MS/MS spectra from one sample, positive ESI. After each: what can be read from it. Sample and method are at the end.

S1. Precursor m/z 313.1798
strong (>30%): 189.0546 [C11H9O3+] 313.1807 [precursor] 257.1176 [C16H17O3+ (C4H8 lost)] 215.0711 [C13H11O3+ (C7H14 lost)]
medium (5-30%): 173.0588 [C11H9O2+] 201.0558 258.1215 190.0580 161.0595 [C10H9O2+] 145.0643 [C10H9O+] 187.0755 [C12H11O2+]
weak (<5%): 185.0578 159.0799 [C11H11O+] 213.0546 [C13H9O3+]
Assignment: C20H25O3+; most likely C20H24O3 as [M+H]+. No structure assigned. Confidence 0.96. RT 8.5 min.

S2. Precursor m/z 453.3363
strong (>30%): 453.3347 [precursor] 229.0866 [C14H13O3+] 381.2791 [C26H37O2+ (C4H8O lost)] 435.3261 [C30H43O2+ (H2O lost)] 363.2654
medium (5-30%): 201.1620 119.0855 [C9H11+] 159.1167 [C12H15+] 337.2535 [C24H33O+] 135.1181 133.1004 [C10H13+] 145.1023 175.1106 382.2804
Assignment: Composition C30H45O3+; not identified further. Confidence 1.00. RT 8.6 min.

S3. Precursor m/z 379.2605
strong (>30%): 379.2607 [precursor]
medium (5-30%): 217.1197 [C12H18NaO2+] 313.1431 377.2664
weak (<5%): 259.0969 218.1222 325.1425 257.0809 203.0328 339.1578 363.2686 271.0988 215.0330 147.1185
Assignment: Composition C24H36NaO2+; not identified further. This ion alone may not settle the call. Confidence 0.98. RT 8.6 min.

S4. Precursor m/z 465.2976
strong (>30%): 339.2901 [C21H39O3+]
medium (5-30%): 340.2944 183.0421 [C5H12O5P+]
weak (<5%): 155.0105 [C3H8O5P+] 201.0550 97.1016 127.0159 135.1158 121.1012 341.2974 265.2526 83.0852 95.0844
Assignment: C23H46O7P+; most likely C23H45O7P as [M+H]+. No structure assigned. Confidence 0.99. RT 8.8 min.
Candidates for C23H45O7P [M+H]+, with the chance of each: CCCCCCCCC=CCCCCCCCC(=O)OCC(O)COP(=O)(O)OCC: 0.48; CCCCCCCCC=CCCCCCCCC(=O)OCC(O)COP(=O)(OC)OC: 0.19; other: 0.33

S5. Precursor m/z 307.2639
strong (>30%): 95.0850 [C7H11+] 307.2644 [precursor] 81.0690 [C6H9+] 109.0998 261.2175
medium (5-30%): 123.1159 [C9H15+] 165.1614 149.1321 [C11H17+] 121.0997 243.1993 203.1791 [C15H23+] 93.0707 [C7H9+] 151.1507 161.1317 [C12H17+]
Assignment: Composition C20H35O2+; not identified further. Confidence 0.99. RT 9.0 min.

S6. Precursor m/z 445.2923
strong (>30%): 445.2924 [precursor]
medium (5-30%): 343.2245 [C20H32NaO3+]
weak (<5%): 181.0844 [C8H14NaO3+] 344.2278 125.0575 [C5H10NaO2+] 161.1331 [C12H17+] 403.1868 145.1009 [C11H13+] 201.1638 [C15H21+] 335.1237 105.0706 [C8H9+] 133.0998 119.0851 [C9H11+] 241.1560 [C15H22NaO+]
Assignment: C25H42NaO5+; most likely C25H42O5 as [M+Na]+. No structure assigned. Confidence 0.95. RT 9.1 min.

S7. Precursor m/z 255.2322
strong (>30%): 237.2219 [C16H29O+ (H2O lost)] 219.2110 [C16H27+ (2 H2O lost)] 83.0859 [C6H11+] 95.0856 [C7H11+] 121.1005 [C9H13+] 81.0698 [C6H9+] 167.1428 [C11H19O+ (C5H12O lost)] 135.1152 97.1017 [C7H13+] 107.0841
medium (5-30%): 220.2164 163.1484 153.1293 111.0792
Assignment: Composition C16H31O2+; not identified further. Confidence 1.00. RT 9.1 min.

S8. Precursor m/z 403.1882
strong (>30%): 335.1248 [C19H20NaO4+ (C5H8 lost)] 403.1889 [precursor] 334.1176 [C19H19NaO4+•]
medium (5-30%): 336.1305 293.1186 291.0643
weak (<5%): 319.1352 319.0940 [C18H16NaO4+ (C6H12 lost)] 161.1321 [C12H17+] 189.0564 294.1199 279.0993 333.1446 307.1348
Assignment: C24H28NaO4+; most likely C24H28O4 as [M+Na]+. No structure assigned. Confidence 0.95. RT 9.4 min.
Candidates for C24H28O4 [M+Na]+, with the chance of each: Ponfolin, C=CC(C)(C)Oc1c2c(c(C(C)(C)C=C)c3oc(=O)ccc13)OC(C)(C)C=C2: 0.26; Clausarin, C=CC(C)(C)c1cc2c(O)c3c(c(C(C)(C)C=C)c2oc1=O)OC(C)(C)C=C3: 0.04; other: 0.70

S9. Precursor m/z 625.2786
strong (>30%): 313.1435 [C19H21O4+] 203.0692 [C12H11O3+] 257.0816 [C15H13O4+] 381.2064 [C24H29O4+]
medium (5-30%): 121.0284 [C7H5O2+] 314.1459 325.1449 243.1021 [C15H15O3+] 245.0800 [C14H13O4+] 610.3511 623.3768 189.0548 [C11H9O3+] 187.0382 [C11H7O3+] 499.1773
Assignment: Composition C38H41O8+; not identified further. Confidence 1.00. RT 9.5 min.

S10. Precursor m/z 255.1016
strong (>30%): 255.1027 [precursor] 189.0538 [C11H9O3+ (C5H6 lost)]
medium (5-30%): 200.0431 131.0486 [C9H7O+] 175.0382 [C10H7O3+ (C6H8 lost)] 240.0802 199.0381 [C12H7O3+ (C4H8 lost)] 105.0321 147.0470 159.0458
weak (<5%): 229.0516 77.0390 [C6H5+] 225.0482 196.0878 [C14H12O+•]
Assignment: Composition C16H15O3+; not identified further. Confidence 1.00. RT 9.7 min.
Candidates for C16H14O3 [M+H]+, with the chance of each: 3-(alpha,alpha-dimethylallyl)psoralen, C=CC(C)(C)c1cc2cc3ccoc3cc2oc1=O: 0.25; other: 0.75

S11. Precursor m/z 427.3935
strong (>30%): 427.3924 [precursor] 191.1794 [C14H23+] 409.3825 [C30H49+ (H2O lost)] 425.3785 135.1180 149.1324 [C11H17+] 109.1016 [C8H13+] 205.1947 [C15H25+] 219.2109 [C16H27+] 107.0851 [C8H11+] 161.1327 [C12H17+] 137.1315 [C10H17+] 163.1462 207.1765
Assignment: C30H51O+; most likely C30H50O as [M+H]+. No structure assigned. Class: Prenol lipids. Confidence 0.93. RT 10.3 min.

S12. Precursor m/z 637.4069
strong (>30%): 637.4073 [precursor]
medium (5-30%): 577.3856 [C35H54NaO5+ (C2H4O2 lost)]
weak (<5%): 578.3880 475.3187 [C30H44NaO3+] 338.1003 310.1054 166.0520 476.3248 135.1168 [C10H15+] 635.5001 203.0682 [C10H12NaO3+] 145.0986 579.3892 161.1340
Assignment: Composition C37H58NaO7+; not identified further. Confidence 0.91. RT 10.3 min.

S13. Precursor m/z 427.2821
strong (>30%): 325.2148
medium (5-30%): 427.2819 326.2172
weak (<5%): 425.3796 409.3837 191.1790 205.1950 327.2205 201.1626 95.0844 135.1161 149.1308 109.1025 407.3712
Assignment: C25H40NaO4+; most likely C25H40O4 as [M+Na]+. No structure assigned. Confidence 0.92. RT 10.5 min.
Candidates for C25H40O4 [M+Na]+, with the chance of each: CCC(C)C(=O)OC1CC(C)CC2C(C)=CC(C)C(CCC3CCCC(=O)O3)C12: 0.06; CCC(C)C(=O)OC12CC3CC(C4(O)CCCC4)(C1)CC(C1(O)CCCC1)(C3)C2: 0.04; other: 0.90

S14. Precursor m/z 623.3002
strong (>30%): 245.0805 [C14H13O4+] 555.2391 [C34H35O7+ (C5H8 lost)] 313.1437 [C19H21O4+] 556.2437
medium (5-30%): 257.0806 [C15H13O4+] 431.1136 [C25H19O7+] 243.1028 623.3022 [precursor] 314.1456 189.0535 [C11H9O3+] 246.0855 253.0876 271.0982 217.1183
Assignment: C39H43O7+; most likely C39H42O7 as [M+H]+. No structure assigned. Confidence 0.93. RT 10.9 min.

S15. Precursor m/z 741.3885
strong (>30%): 741.3859 [precursor] 306.2794 121.0283 [C7H5O2+]
medium (5-30%): 243.1024 418.2231 161.1330 739.4133 307.2847 159.1223 428.2287 166.0448 390.1295 620.3275 267.0632
Assignment: Best formula C40H49FN8O5 as [M+H]+; not identified further. RT 10.9 min.

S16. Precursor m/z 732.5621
strong (>30%): 570.5101 [C34H68NO5+] 552.4992 [C34H66NO4+] 571.5121
medium (5-30%): 262.2523 [C18H32N+] 280.2632 [C18H34NO+] 553.5045 298.2733 [C18H36NO2+] 572.5150 534.4881 [C34H64NO3+] 263.2435
weak (<5%): 535.4902 272.2575 [C16H34NO2+] 281.2696 245.2239
Assignment: C40H78NO10+; most likely C40H77NO10 as [M+H]+. No structure assigned. Confidence 0.97. RT 11.0 min.

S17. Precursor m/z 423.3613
strong (>30%): 423.3633 [precursor] 327.2669 [C23H35O+ (C7H12 lost)] 121.1013 [C9H13+] 189.1624 161.1335
medium (5-30%): 339.2691 [C24H35O+ (C6H12 lost)] 109.1021 205.1956 [C15H25+] 123.1172 [C9H15+] 133.1004 [C10H13+] 173.1326 [C13H17+] 217.1960 [C16H25+] 137.1340 107.0854 [C8H11+]
Assignment: Composition C30H47O+; not identified further. Confidence 0.97. RT 11.1 min.

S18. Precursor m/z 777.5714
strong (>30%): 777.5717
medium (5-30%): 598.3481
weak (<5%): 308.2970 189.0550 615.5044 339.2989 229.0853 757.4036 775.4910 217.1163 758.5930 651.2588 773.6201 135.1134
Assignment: No annotation. RT 11.3 min.

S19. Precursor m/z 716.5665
strong (>30%): 554.5142 [C34H68NO4+] 262.2511 555.5151
medium (5-30%): 536.5052 [C34H66NO3+] 696.5388 537.5046 [C38H65O+] 534.4861 [C34H64NO3+] 298.2726 [C18H36NO2+] 280.2640 [C18H34NO+] 516.4766 697.5429 263.2529 535.4896 556.5269 [C34H70NO4+]
Assignment: C40H78NO9+; most likely C40H77NO9 as [M+H]+. No structure assigned. Confidence 0.92. RT 11.4 min.

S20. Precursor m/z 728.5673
strong (>30%): 276.2693 [C19H34N+] 710.5593 [C41H76NO8+ (H2O lost)] 548.5012 [C35H66NO3+]
medium (5-30%): 277.2729 530.4943 [C35H64NO2+] 711.5588 549.5085 264.2685 [C18H34N+] 294.2808 531.4963 532.5062 [C35H66NO2+] 712.5660 272.2565
weak (<5%): 599.5037 [C39H67O4+]
Assignment: Lipid HexCer 35:2;O3 (C41H77NO9, [M+H]+); chains and positions are not fixed. Confidence 0.97. RT 11.7 min.

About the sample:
Sample origin: Citrus sinensis
Mass spectrometer: maXis 4G
Preparation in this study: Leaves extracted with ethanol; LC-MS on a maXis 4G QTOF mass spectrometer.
Method: maXis 4G LC-MS
Material: leaf
Extract: ethanol
Data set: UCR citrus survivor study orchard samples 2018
